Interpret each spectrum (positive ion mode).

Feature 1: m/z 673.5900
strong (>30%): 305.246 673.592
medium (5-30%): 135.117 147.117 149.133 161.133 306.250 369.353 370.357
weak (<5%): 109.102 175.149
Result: Likely formula C45H78O2 ([M+Na]+, ion C45H78NaO2+). Likely class: Steroids and steroid derivatives. Estimated probability 0.97. tR 1732 s.
Assigned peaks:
- 109.102 = C8H13+
- 135.117 = C10H15+
- 147.117 = C11H15+
- 149.133 = C11H17+
- 161.133 = C12H17+
- 175.149 = C13H19+
- 673.592 = C45H78NaO2+ precursor

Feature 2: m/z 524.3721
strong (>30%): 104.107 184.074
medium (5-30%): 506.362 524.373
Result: Lipid: LPC 18:0 (C26H54NO7P, [M+H]+). Branching and the place of the chain on the backbone are not determined. tR 538 s.
Assigned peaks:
- 104.107 = C5H14NO+
- 184.074 = C5H15NO4P+
- 506.362 = C26H53NO6P+
- 524.373 = C26H55NO7P+ precursor

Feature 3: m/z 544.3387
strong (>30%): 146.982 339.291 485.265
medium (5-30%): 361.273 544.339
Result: Likely formula C26H52NO7P ([M+Na]+, ion C26H52NNaO7P+). Likely class: Glycerophospholipids. Estimated probability 0.99. tR 443 s.
Assigned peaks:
- 146.982 = C2H5NaO4P+
- 485.265 = C23H43NaO7P+
- 544.339 = C26H52NNaO7P+ precursor

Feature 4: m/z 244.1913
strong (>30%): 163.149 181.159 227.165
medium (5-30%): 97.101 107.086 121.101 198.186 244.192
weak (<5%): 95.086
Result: Composition C13H26NO3+; not identified further. Estimated probability 1.00. tR 612 s.
Assigned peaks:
- 95.086 = C7H11+
- 97.101 = C7H13+
- 107.086 = C8H11+
- 121.101 = C9H13+
- 163.149 = C12H19+
- 181.159 = C12H21O+
- 198.186 = C12H24NO+
- 227.165 = C13H23O3+
- 244.192 = C13H26NO3+ precursor

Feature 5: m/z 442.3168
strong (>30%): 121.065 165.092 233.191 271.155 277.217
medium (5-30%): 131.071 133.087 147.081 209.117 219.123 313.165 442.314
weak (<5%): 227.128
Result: Likely formula C24H40O6 ([M+NH4]+, ion C24H44NO6+). Likely class: Benzene and substituted derivatives. Estimated probability 0.97. tR 399 s.
Assigned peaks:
- 121.065 = C8H9O+
- 131.071 = C6H11O3+
- 147.081 = C10H11O+
- 165.092 = C10H13O2+
- 209.117 = C12H17O3+
- 219.123 = C10H19O5+
- 227.128 = C12H19O4+
- 233.191 = C16H25O+
- 271.155 = C14H23O5+
- 277.217 = C18H29O2+
- 313.165 = C16H25O6+
- 442.314 = C24H44NO6+ precursor

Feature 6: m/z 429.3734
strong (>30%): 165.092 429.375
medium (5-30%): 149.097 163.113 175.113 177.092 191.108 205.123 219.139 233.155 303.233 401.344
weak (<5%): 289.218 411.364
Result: Composition C29H49O2+; not identified further. Likely class: Prenol lipids. Estimated probability 0.98. tR 937 s.
Assigned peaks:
- 149.097 = C10H13O+
- 163.113 = C11H15O+
- 165.092 = C10H13O2+
- 175.113 = C12H15O+
- 177.092 = C11H13O2+
- 191.108 = C12H15O2+
- 205.123 = C13H17O2+
- 219.139 = C14H19O2+
- 233.155 = C15H21O2+
- 289.218 = C19H29O2+
- 303.233 = C20H31O2+
- 401.344 = C27H45O2+
- 411.364 = C29H47O+
- 429.375 = C29H49O2+ precursor

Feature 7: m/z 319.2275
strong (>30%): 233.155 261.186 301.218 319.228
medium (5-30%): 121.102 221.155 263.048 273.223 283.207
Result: Composition C20H31O3+; not identified further. Estimated probability 1.00. tR 289 s.
Assigned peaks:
- 121.102 = C9H13+
- 221.155 = C14H21O2+
- 233.155 = C15H21O2+
- 261.186 = C17H25O2+
- 273.223 = C19H29O+
- 283.207 = C20H27O+
- 301.218 = C20H29O2+
- 319.228 = C20H31O3+ precursor

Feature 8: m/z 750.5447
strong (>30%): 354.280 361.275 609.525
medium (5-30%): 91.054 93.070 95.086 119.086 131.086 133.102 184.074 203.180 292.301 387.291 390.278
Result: Composition C43H77NO7P+; not identified further. Likely class: Glycerophospholipids. Estimated probability 0.99. tR 1186 s.
Assigned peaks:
- 91.054 = C7H7+
- 93.070 = C7H9+
- 95.086 = C7H11+
- 119.086 = C9H11+
- 131.086 = C10H11+
- 133.102 = C10H13+
- 184.074 = C5H15NO4P+
- 203.180 = C15H23+
- 292.301 = C20H38N+
- 361.275 = C23H37O3+
- 387.291 = C25H39O3+
- 609.525 = C41H69O3+

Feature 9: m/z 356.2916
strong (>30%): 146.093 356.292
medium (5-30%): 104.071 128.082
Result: Likely formula C19H37N3O3 ([M+H]+, ion C19H38N3O3+). Estimated probability 0.98. tR 486 s.
Chance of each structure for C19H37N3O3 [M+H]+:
- CCCCCCCCCCCCCC(=O)NC(=N)N(C)CC(=O)OC (in silico), p=15%
- not listed, p=85%
Assigned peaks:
- 104.071 = C4H10NO2+
- 128.082 = C5H10N3O+
- 146.093 = C5H12N3O2+
- 356.292 = C19H38N3O3+ precursor

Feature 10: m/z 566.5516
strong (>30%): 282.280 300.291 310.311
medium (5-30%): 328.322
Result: Likely formula C36H71NO3 ([M+H]+, ion C36H72NO3+). Likely class: Fatty Acyls. Estimated probability 0.99. tR 1396 s.
Chance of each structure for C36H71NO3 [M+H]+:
- N-hexadecanoyl-N-(2-hydroxyethyl)octadecanamide, CCCCCCCCCCCCCCCCCC(=O)N(CCO)C(=O)CCCCCCCCCCCCCCC, p=6%
- CCCCCCCCCCCCCCCCCC(=O)NCCOC(=O)CCCCCCCCCCCCCCC (in silico), p=3%
- CCCCCCCCCCCCCCCCCC(=O)OCCNC(=O)CCCCCCCCCCCCCCC (in silico), p=3%
- not listed, p=88%
Assigned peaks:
- 282.280 = C18H36NO+
- 300.291 = C18H38NO2+
- 310.311 = C20H40NO+
- 328.322 = C20H42NO2+

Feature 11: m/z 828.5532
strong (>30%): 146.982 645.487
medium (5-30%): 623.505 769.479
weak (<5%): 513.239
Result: Likely formula C46H80NO8P ([M+Na]+, ion C46H80NNaO8P+). Likely class: Glycerophospholipids. Estimated probability 0.98. tR 1084 s.
Assigned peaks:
- 146.982 = C2H5NaO4P+
- 513.239 = C27H39NaO6P+
- 769.479 = C43H71NaO8P+

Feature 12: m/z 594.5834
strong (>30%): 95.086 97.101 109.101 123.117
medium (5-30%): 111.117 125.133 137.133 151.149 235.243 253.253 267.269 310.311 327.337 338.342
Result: Composition C38H76NO3+; not identified further. Estimated probability 0.96. tR 1464 s.
Assigned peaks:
- 95.086 = C7H11+
- 97.101 = C7H13+
- 109.101 = C8H13+
- 111.117 = C8H15+
- 123.117 = C9H15+
- 125.133 = C9H17+
- 137.133 = C10H17+
- 151.149 = C11H19+
- 235.243 = C17H31+
- 253.253 = C17H33O+
- 267.269 = C18H35O+
- 310.311 = C20H40NO+
- 338.342 = C22H44NO+

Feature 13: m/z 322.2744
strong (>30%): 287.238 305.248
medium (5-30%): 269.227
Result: Composition C20H36NO2+; not identified further. Estimated probability 1.00. tR 402 s.
Assigned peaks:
- 269.227 = C20H29+
- 287.238 = C20H31O+
- 305.248 = C20H33O2+

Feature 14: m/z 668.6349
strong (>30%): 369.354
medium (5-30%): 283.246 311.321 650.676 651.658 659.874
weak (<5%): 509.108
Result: Lipid: CE 18:1 (C45H78O2, [M+NH4]+). The chain is known only by its carbons and double bonds. tR 1735 s.
Assigned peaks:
- 369.354 = C27H45+

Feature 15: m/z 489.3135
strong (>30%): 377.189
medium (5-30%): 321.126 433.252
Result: Likely formula C29H45O4P ([M+H]+, ion C29H46O4P+). Estimated probability 0.92. tR 750 s.
Chance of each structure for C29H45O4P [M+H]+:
- bis(2,4-ditert-butylphenyl) methyl phosphate, COP(=O)(Oc1ccc(C(C)(C)C)cc1C(C)(C)C)Oc1ccc(C(C)(C)C)cc1C(C)(C)C, p=37%
- not listed, p=63%
Assigned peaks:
- 321.126 = C17H22O4P+
- 377.189 = C21H30O4P+
- 433.252 = C25H38O4P+

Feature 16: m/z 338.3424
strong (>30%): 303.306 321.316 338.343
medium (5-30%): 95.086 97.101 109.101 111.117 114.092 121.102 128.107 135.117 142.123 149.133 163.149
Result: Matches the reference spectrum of FA 22:1 amide: C22H43NO, ion [M+H]+. The chain is known only by its carbons and double bonds. (fatty acid amide). tR 823 s.
Assigned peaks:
- 97.101 = C7H13+
- 109.101 = C8H13+
- 111.117 = C8H15+
- 114.092 = C6H12NO+
- 121.102 = C9H13+
- 128.107 = C7H14NO+
- 135.117 = C10H15+
- 142.123 = C8H16NO+
- 149.133 = C11H17+
- 163.149 = C12H19+
- 303.306 = C22H39+
- 321.316 = C22H41O+
- 338.343 = C22H44NO+ precursor

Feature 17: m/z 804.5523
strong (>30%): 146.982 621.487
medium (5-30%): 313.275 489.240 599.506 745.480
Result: Likely formula C44H80NO8P ([M+Na]+, ion C44H80NNaO8P+). Likely class: Glycerophospholipids. Estimated probability 0.95. tR 1107 s.
Assigned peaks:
- 146.982 = C2H5NaO4P+
- 313.275 = C19H37O3+
- 489.240 = C25H39NaO6P+
- 745.480 = C41H71NaO8P+

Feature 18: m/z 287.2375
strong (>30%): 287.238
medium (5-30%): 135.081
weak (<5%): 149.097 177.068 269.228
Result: Ion formula probably C20H31O+. Estimated probability 0.79. tR 541 s.
Assigned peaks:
- 135.081 = C9H11O+
- 149.097 = C10H13O+
- 269.228 = C20H29+
- 287.238 = C20H31O+ precursor

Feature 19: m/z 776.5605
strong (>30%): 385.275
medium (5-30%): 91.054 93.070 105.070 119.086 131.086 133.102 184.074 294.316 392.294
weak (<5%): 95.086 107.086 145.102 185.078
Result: Composition C45H79NO7P+; not identified further. Likely class: Glycerophospholipids. Estimated probability 1.00. tR 1273 s.
Assigned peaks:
- 91.054 = C7H7+
- 93.070 = C7H9+
- 95.086 = C7H11+
- 105.070 = C8H9+
- 107.086 = C8H11+
- 119.086 = C9H11+
- 131.086 = C10H11+
- 133.102 = C10H13+
- 145.102 = C11H13+
- 184.074 = C5H15NO4P+
- 294.316 = C20H40N+

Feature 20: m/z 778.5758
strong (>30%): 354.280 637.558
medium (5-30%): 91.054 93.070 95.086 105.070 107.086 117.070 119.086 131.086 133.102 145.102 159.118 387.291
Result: Composition C45H81NO7P+; not identified further. Likely class: Glycerophospholipids. Estimated probability 1.00. tR 1291 s.
Assigned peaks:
- 91.054 = C7H7+
- 93.070 = C7H9+
- 95.086 = C7H11+
- 105.070 = C8H9+
- 107.086 = C8H11+
- 117.070 = C9H9+
- 119.086 = C9H11+
- 131.086 = C10H11+
- 133.102 = C10H13+
- 145.102 = C11H13+
- 159.118 = C12H15+
- 387.291 = C25H39O3+
- 637.558 = C43H73O3+

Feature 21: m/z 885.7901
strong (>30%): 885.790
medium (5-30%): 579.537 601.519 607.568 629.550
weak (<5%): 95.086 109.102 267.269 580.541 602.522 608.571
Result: Likely formula C55H106O6 ([M+Na]+, ion C55H106NaO6+). Likely class: Glycerolipids. Estimated probability 0.99. tR 1746 s.
Assigned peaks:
- 95.086 = C7H11+
- 109.102 = C8H13+
- 267.269 = C18H35O+
- 601.519 = C37H70NaO4+
- 629.550 = C39H74NaO4+
- 885.790 = C55H106NaO6+ precursor

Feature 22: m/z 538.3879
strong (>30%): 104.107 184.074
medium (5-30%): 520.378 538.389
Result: lysophosphatidylcholine; LPC 19:0; C27H56NO7P; [M+H]+. Branching and the place of the chain on the backbone are not determined. tR 589 s.
Assigned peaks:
- 104.107 = C5H14NO+
- 184.074 = C5H15NO4P+
- 520.378 = C27H55NO6P+
- 538.389 = C27H57NO7P+ precursor

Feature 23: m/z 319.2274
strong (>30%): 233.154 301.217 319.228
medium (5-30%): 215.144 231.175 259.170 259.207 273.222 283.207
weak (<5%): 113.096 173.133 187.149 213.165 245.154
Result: Composition C20H31O3+; not identified further. Estimated probability 1.00. tR 190 s.
Assigned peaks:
- 113.096 = C7H13O+
- 173.133 = C13H17+
- 187.149 = C14H19+
- 213.165 = C16H21+
- 215.144 = C15H19O+
- 231.175 = C16H23O+
- 233.154 = C15H21O2+
- 245.154 = C16H21O2+
- 259.170 = C17H23O2+
- 259.207 = C18H27O+
- 273.222 = C19H29O+
- 283.207 = C20H27O+
- 301.217 = C20H29O2+
- 319.228 = C20H31O3+ precursor

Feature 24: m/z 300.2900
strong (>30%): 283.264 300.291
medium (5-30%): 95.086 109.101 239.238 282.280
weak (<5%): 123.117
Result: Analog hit: Myristoyl Ethanolamide | CCCCCCCCCCCCCC(=O)NCCO | [M+H]+ | delta +28.0313 | +C2H4. So [M+H]+ of C18H37NO2. Reads as C2H4 more (chain two carbons longer, or two methyls). The link is tentative. tR 521 s.
Assigned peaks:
- 95.086 = C7H11+
- 109.101 = C8H13+
- 123.117 = C9H15+
- 239.238 = C16H31O+
- 282.280 = C18H36NO+
- 283.264 = C18H35O2+
- 300.291 = C18H38NO2+ precursor

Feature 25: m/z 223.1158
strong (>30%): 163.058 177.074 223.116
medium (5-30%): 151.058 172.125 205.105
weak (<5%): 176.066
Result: Likely formula C13H18OS ([M+H]+, ion C13H19OS+). Likely class: Thiophenols. Estimated probability 0.92. tR 231 s.
Assigned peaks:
- 151.058 = C9H11S+
- 163.058 = C10H11S+
- 177.074 = C11H13S+
- 205.105 = C13H17S+
- 223.116 = C13H19OS+ precursor

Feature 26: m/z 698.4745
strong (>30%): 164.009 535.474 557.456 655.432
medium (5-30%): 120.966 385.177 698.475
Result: Likely formula C36H70NO8P ([M+Na]+, ion C36H70NNaO8P+). Likely class: Glycerophospholipids. Estimated probability 0.99. tR 1071 s.
Assigned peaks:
- 164.009 = C2H8NNaO4P+
- 385.177 = C17H31NaO6P+
- 557.456 = C34H62NaO4+
- 655.432 = C34H65NaO8P+
- 698.475 = C36H70NNaO8P+ precursor

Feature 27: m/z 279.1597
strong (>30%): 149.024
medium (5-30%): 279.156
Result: Likely formula C16H22O4 ([M+H]+, ion C16H23O4+). Likely class: Benzene and substituted derivatives. Estimated probability 0.93. tR 1259 s.
Chance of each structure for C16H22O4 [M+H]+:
- Diisobutyl phthalate, CC(C)COC(=O)c1ccccc1C(=O)OCC(C)C, p=21%
- Octyl hydrogen phthalate, CCCCCCCCOC(=O)c1ccccc1C(=O)O, p=6%
- Dibutyl phthalate, CCCCOC(=O)c1ccccc1C(=O)OCCCC, p=6%
- not listed, p=67%
Assigned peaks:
- 149.024 = C8H5O3+
- 279.156 = C16H23O4+ precursor

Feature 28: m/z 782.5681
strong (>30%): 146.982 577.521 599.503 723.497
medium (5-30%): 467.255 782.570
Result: Lipid PC 34:1 (C42H82NO8P, [M+Na]+); chains and positions are not fixed. Estimated probability 0.97. tR 1216 s.
Assigned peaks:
- 146.982 = C2H5NaO4P+
- 467.255 = C23H41NaO6P+
- 723.497 = C39H73NaO8P+
- 782.570 = C42H82NNaO8P+ precursor

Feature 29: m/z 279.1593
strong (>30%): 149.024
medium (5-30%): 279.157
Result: Likely formula C16H22O4 ([M+H]+, ion C16H23O4+). Likely class: Benzene and substituted derivatives. Estimated probability 0.93. tR 1360 s.
Chance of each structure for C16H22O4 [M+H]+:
- Diisobutyl phthalate, CC(C)COC(=O)c1ccccc1C(=O)OCC(C)C, p=26%
- Dibutyl phthalate, CCCCOC(=O)c1ccccc1C(=O)OCCCC, p=6%
- Octyl hydrogen phthalate, CCCCCCCCOC(=O)c1ccccc1C(=O)O, p=5%
- not listed, p=63%
Assigned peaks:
- 149.024 = C8H5O3+
- 279.157 = C16H23O4+ precursor

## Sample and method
Sample origin: Homo sapiens
Instrument: LTQ Velos ETD
Preparation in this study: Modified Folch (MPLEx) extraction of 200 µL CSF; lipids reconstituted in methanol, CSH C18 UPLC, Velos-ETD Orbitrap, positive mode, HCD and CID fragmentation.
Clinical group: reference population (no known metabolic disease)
Material: cerebrospinal fluid
Method: lipidomics LC-MS/MS positive mode
Study: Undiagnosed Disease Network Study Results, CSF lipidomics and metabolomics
